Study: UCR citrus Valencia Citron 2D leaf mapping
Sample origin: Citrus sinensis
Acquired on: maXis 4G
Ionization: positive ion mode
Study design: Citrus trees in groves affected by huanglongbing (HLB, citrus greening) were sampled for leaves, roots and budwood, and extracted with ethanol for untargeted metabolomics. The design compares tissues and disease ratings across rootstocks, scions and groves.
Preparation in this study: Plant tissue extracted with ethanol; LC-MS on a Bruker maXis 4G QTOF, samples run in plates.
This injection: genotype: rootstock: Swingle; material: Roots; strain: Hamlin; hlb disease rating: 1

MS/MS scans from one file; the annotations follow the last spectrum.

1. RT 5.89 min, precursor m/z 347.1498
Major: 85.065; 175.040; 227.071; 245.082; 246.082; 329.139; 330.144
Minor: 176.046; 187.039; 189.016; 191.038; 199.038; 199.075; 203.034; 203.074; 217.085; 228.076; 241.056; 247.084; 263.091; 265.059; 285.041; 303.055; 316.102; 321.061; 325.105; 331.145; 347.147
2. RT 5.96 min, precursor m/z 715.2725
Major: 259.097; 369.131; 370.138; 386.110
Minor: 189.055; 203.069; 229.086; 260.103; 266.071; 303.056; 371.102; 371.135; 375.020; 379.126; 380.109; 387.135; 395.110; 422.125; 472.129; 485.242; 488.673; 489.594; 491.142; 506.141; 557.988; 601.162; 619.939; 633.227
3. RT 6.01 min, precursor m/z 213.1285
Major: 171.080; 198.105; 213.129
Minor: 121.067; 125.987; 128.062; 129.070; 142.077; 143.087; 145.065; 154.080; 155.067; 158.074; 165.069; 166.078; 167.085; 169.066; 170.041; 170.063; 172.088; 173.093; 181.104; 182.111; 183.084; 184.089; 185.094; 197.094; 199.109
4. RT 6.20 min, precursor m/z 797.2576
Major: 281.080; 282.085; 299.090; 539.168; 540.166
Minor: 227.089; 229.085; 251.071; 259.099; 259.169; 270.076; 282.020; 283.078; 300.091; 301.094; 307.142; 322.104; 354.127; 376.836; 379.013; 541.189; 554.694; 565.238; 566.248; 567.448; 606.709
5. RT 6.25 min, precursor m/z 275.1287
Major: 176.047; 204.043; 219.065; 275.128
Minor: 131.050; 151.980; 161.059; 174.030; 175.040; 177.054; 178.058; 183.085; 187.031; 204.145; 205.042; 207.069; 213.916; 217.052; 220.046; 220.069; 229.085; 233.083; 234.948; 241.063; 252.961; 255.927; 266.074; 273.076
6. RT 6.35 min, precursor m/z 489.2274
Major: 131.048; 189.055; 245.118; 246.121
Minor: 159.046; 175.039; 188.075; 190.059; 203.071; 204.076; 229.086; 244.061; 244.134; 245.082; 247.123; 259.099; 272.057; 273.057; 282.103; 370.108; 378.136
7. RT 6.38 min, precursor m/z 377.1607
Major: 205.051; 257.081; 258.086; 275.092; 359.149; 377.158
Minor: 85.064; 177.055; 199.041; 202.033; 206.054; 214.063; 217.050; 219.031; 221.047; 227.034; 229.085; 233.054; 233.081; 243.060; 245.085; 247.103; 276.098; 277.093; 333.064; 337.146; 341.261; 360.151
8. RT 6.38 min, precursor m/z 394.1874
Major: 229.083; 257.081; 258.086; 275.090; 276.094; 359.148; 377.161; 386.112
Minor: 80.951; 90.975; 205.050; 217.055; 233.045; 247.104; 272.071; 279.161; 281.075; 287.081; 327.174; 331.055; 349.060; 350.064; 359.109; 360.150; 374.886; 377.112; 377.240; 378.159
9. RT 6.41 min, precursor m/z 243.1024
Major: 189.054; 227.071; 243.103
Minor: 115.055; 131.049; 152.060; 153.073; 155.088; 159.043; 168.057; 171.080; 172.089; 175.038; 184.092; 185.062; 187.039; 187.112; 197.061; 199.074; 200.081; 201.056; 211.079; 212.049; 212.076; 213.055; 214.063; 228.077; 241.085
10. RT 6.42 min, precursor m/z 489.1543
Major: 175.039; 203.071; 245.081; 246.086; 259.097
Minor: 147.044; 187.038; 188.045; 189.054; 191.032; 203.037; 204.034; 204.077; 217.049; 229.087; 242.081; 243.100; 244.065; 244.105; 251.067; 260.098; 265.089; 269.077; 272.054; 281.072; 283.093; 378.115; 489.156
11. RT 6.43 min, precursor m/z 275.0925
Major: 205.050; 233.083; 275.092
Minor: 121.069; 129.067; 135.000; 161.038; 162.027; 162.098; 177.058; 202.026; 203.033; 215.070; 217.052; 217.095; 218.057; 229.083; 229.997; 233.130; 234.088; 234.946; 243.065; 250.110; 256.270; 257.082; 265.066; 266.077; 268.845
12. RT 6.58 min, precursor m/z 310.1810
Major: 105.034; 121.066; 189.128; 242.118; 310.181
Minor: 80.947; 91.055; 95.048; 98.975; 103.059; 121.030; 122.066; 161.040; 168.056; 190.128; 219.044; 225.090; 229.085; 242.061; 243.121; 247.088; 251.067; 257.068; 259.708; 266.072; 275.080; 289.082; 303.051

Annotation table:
1 (347.1498): Ion C19H23O6+, likely [M+H]+ of C19H22O6; structure open. (p = 1.00).
Structure candidates for C19H22O6 [M+H]+, most likely first: 47% CC(C)CC(=O)OC1C(O)c2c(ccc3ccc(=O)oc23)OC1(C)C; 8% CCC(C)C(=O)OC1C(O)c2c(ccc3ccc(=O)oc23)OC1(C)C; 3% CC(C)CC(=O)OC1c2c(ccc3ccc(=O)oc23)OC(C)(C)C1O; 42% other
Peaks: m/z 85.065 C5H9O+; m/z 175.040 C10H7O3+; m/z 203.034 C11H7O4+; m/z 217.085 C13H13O3+; m/z 227.071 C14H11O3+; m/z 245.082 C14H13O4+; m/z 329.139 C19H21O5+; m/z 347.147 precursor
2 (715.2725): The ion is C38H44NaO12+. (p = 0.95).
Peaks: m/z 259.097 C15H15O4+; m/z 303.056 C8H15O12+; m/z 371.102 C25H16NaO2+; m/z 379.126 C15H23O11+; m/z 387.135 C26H20NaO2+
3 (213.1285): The ion is C15H17O+.
Peaks: m/z 129.070 C10H9+; m/z 145.065 C10H9O+; m/z 165.069 C13H9+; m/z 167.085 C13H11+; m/z 169.066 C12H9O+; m/z 171.080 C12H11O+; m/z 213.129 precursor
4 (797.2576): Unknown.
5 (275.1287): Level 3: C16H18O4 | [M+H]+ | O-Methylcedrelopsin or isomer | COc1cc2ccc(=O)oc2c(CC=C(C)C)c1OC.
Peaks: m/z 131.050 C9H7O+; m/z 175.040 C10H7O3+; m/z 177.054 C10H9O3+; m/z 219.065 C12H11O4+; m/z 233.083 C13H13O4+; m/z 275.128 precursor
6 (489.2274): The ion is C30H33O6+. (p = 0.96).
Peaks: m/z 131.048 C9H7O+; m/z 189.055 C11H9O3+; m/z 203.071 C12H11O3+; m/z 245.082 C14H13O4+; m/z 245.118 C15H17O3+; m/z 259.099 C15H15O4+
7 (377.1607): Ion C20H25O7+, likely [M+H]+ of C20H24O7; structure open. (p = 0.97).
Peaks: m/z 85.064 C5H9O+; m/z 205.051 C11H9O4+; m/z 217.050 C12H9O4+; m/z 229.085 C14H13O3+; m/z 233.081 C13H13O4+; m/z 257.081 C15H13O4+; m/z 275.092 C15H15O5+; m/z 359.149 C20H23O6+; m/z 377.158 precursor
8 (394.1874): Ion C20H28NO7+, likely [M+NH4]+ of C20H24O7; structure open. Likely class: Coumarins and derivatives. (p = 0.95).
Structure candidates for C20H24O7 [M+NH4]+, most likely first: 6% Grandmarin isovalerate, COc1cc2c(c3oc(=O)ccc13)C(O)C(OC(=O)CC(C)C)C(C)(C)O2; 4% COc1ccc2ccc(=O)oc2c1C1OC1C(C)(O)COC(=O)CC(C)C; 90% other
Peaks: m/z 205.050 C11H9O4+; m/z 233.045 C12H9O5+; m/z 275.090 C15H15O5+; m/z 279.161 C16H23O4+; m/z 359.148 C20H23O6+; m/z 377.161 C20H25O7+
9 (243.1024): The ion is C15H15O3+.
Peaks: m/z 115.055 C9H7+; m/z 131.049 C9H7O+; m/z 159.043 C10H7O2+; m/z 171.080 C12H11O+; m/z 175.038 C10H7O3+; m/z 187.039 C11H7O3+; m/z 187.112 C13H15O+; m/z 189.054 C11H9O3+; m/z 197.061 C13H9O2+; m/z 201.056 C12H9O3+; m/z 213.055 C13H9O3+; m/z 227.071 C14H11O3+; m/z 243.103 precursor
10 (489.1543): The ion is C28H25O8+. Likely class: Coumarins and derivatives. (p = 0.97).
Peaks: m/z 175.039 C10H7O3+; m/z 187.038 C11H7O3+; m/z 203.071 C12H11O3+; m/z 229.087 C14H13O3+; m/z 243.100 C15H15O3+; m/z 245.081 C14H13O4+; m/z 259.097 C15H15O4+; m/z 489.156 precursor
11 (275.0925): The ion is C15H15O5+. May be an in-source fragment.
Peaks: m/z 205.050 C11H9O4+; m/z 233.083 C13H13O4+; m/z 275.092 precursor
12 (310.1810): The ion is C20H24NO2+.
Peaks: m/z 105.034 C7H5O+; m/z 121.066 C8H9O+; m/z 189.128 C13H17O+; m/z 242.118 C15H16NO2+; m/z 310.181 precursor
